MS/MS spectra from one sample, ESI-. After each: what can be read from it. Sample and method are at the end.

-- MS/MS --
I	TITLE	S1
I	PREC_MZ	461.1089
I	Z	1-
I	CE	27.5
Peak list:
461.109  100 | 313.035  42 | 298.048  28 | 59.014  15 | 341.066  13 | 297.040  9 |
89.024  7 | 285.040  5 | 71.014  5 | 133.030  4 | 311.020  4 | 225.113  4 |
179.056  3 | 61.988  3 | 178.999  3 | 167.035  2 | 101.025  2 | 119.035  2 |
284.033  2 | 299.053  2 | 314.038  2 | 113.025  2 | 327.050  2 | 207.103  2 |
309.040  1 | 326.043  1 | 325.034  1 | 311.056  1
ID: Ion C22H21O11-, likely [M-H]- of C22H22O11; structure open. (p = 0.93).
Peak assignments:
59.014: C2H3O2-
71.014: C3H3O2-
89.024: C3H5O3-
101.025: C4H5O3-
113.025: C5H5O3-
119.035: C4H7O4-
133.030: C8H5O2-
167.035: C8H7O4-
179.056: C6H11O6-
285.040: C15H9O6-
297.040: C16H9O6-
298.048: C16H10O6-•
313.035: C16H9O7-
341.066: C18H13O7-
461.109: C22H21O11- precursor
Candidates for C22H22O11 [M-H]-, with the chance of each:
0.14 Swertiajaponin, COc1cc2oc(-c3ccc(O)c(O)c3)cc(=O)c2c(O)c1C1OC(CO)C(O)C(O)C1O
0.86 something else

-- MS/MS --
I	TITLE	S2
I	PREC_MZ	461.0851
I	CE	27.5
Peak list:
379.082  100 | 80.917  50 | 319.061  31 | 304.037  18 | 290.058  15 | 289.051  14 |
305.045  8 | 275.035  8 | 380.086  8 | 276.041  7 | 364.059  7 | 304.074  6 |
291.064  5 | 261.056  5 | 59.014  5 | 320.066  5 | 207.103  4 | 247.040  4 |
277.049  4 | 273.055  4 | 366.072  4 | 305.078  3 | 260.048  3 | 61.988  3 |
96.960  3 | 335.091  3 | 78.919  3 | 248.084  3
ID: No annotation.

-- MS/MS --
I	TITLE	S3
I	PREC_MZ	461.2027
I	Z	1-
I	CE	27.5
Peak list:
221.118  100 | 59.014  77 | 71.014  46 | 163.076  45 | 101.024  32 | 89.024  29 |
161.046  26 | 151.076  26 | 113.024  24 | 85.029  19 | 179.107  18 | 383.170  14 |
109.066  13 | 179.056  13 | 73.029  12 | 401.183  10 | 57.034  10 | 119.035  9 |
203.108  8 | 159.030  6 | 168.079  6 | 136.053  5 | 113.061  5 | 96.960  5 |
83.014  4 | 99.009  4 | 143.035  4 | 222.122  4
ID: Ion C21H33O11-, likely [M+CH3COO]- of C19H30O9; structure open. (p = 0.79).
Peak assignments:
57.034: C3H5O-
59.014: C2H3O2-
71.014: C3H3O2-
73.029: C3H5O2-
83.014: C4H3O2-
85.029: C4H5O2-
89.024: C3H5O3-
99.009: C4H3O3-
101.024: C4H5O3-
109.066: C7H9O-
113.024: C5H5O3-
113.061: C6H9O2-
119.035: C4H7O4-
143.035: C6H7O4-
151.076: C9H11O2-
159.030: C6H7O5-
161.046: C6H9O5-
163.076: C10H11O2-
179.056: C6H11O6-
179.107: C11H15O2-
203.108: C13H15O2-
221.118: C13H17O3-
401.183: C19H29O9-

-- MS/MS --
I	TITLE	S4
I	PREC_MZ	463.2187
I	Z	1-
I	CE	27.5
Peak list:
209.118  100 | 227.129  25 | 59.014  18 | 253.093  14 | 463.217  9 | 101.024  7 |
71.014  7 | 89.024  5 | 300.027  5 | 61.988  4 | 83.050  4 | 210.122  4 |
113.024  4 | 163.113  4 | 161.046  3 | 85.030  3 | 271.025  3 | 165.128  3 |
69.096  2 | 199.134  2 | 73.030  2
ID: Composition C21H35O11-; not identified further. (p = 0.98).
Peak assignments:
59.014: C2H3O2-
71.014: C3H3O2-
83.050: C5H7O-
89.024: C3H5O3-
101.024: C4H5O3-
209.118: C12H17O3-
227.129: C12H19O4-
253.093: C9H17O8-
463.217: C21H35O11- precursor

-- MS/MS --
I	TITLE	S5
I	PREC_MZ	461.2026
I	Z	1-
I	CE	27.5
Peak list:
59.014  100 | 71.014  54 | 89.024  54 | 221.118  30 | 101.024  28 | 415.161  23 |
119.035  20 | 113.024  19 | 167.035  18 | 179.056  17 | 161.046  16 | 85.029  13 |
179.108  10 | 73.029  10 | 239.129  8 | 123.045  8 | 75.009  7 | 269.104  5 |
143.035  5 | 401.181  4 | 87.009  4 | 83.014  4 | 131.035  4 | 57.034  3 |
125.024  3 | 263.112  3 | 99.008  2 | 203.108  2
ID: Composition C21H33O11-; not identified further. (p = 1.00).
Peak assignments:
59.014: C2H3O2-
71.014: C3H3O2-
73.029: C3H5O2-
75.009: C2H3O3-
85.029: C4H5O2-
87.009: C3H3O3-
89.024: C3H5O3-
101.024: C4H5O3-
113.024: C5H5O3-
119.035: C4H7O4-
123.045: C7H7O2-
143.035: C6H7O4-
161.046: C6H9O5-
167.035: C8H7O4-
179.056: C6H11O6-
179.108: C11H15O2-
221.118: C13H17O3-
239.129: C13H19O4-
269.104: C13H17O6-
415.161: C19H27O10-

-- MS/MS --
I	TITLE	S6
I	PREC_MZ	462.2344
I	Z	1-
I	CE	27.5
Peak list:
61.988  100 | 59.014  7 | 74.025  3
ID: Ion formula probably C21H36NO10-. (p = 0.64).
Peak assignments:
59.014: C2H3O2-

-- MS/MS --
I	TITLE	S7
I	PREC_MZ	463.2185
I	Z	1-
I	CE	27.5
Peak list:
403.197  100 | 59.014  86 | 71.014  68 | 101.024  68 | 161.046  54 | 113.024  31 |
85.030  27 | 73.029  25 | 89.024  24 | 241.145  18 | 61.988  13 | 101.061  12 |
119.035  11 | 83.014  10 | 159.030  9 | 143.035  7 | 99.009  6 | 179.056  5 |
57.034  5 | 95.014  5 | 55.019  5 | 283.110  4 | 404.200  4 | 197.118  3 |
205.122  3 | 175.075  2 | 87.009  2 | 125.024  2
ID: Composition C21H35O11-; not identified further. (p = 1.00).
Peak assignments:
55.019: C3H3O-
57.034: C3H5O-
59.014: C2H3O2-
71.014: C3H3O2-
73.029: C3H5O2-
83.014: C4H3O2-
85.030: C4H5O2-
89.024: C3H5O3-
95.014: C5H3O2-
99.009: C4H3O3-
101.024: C4H5O3-
101.061: C5H9O2-
113.024: C5H5O3-
119.035: C4H7O4-
143.035: C6H7O4-
159.030: C6H7O5-
161.046: C6H9O5-
179.056: C6H11O6-
241.145: C13H21O4-
403.197: C19H31O9-

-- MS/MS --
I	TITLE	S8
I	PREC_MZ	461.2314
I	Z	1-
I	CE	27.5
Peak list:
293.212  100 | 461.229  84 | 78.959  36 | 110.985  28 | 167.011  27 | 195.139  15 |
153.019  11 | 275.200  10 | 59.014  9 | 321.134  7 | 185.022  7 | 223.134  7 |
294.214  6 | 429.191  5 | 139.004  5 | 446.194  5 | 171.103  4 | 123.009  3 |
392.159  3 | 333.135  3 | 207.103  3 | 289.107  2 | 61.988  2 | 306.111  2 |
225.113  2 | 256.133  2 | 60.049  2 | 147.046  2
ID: Composition C22H38O8P-; not identified further. Class: Glycerophospholipids. (p = 0.95).
Peak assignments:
59.014: C2H3O2-
78.959: O3P-
110.985: CH4O4P-
153.019: C7H5O4-
167.011: C4H8O5P-
185.022: C4H10O6P-
195.139: C12H19O2-
223.134: C13H19O3-
293.212: C18H29O3-
461.229: C22H38O8P- precursor

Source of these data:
Organism listed for the study: Rostellularia procumbens
MS platform: Q Exactive
Project: Reference metabolome of Rostellularia procumbens, several tissues, redundant spectra removed
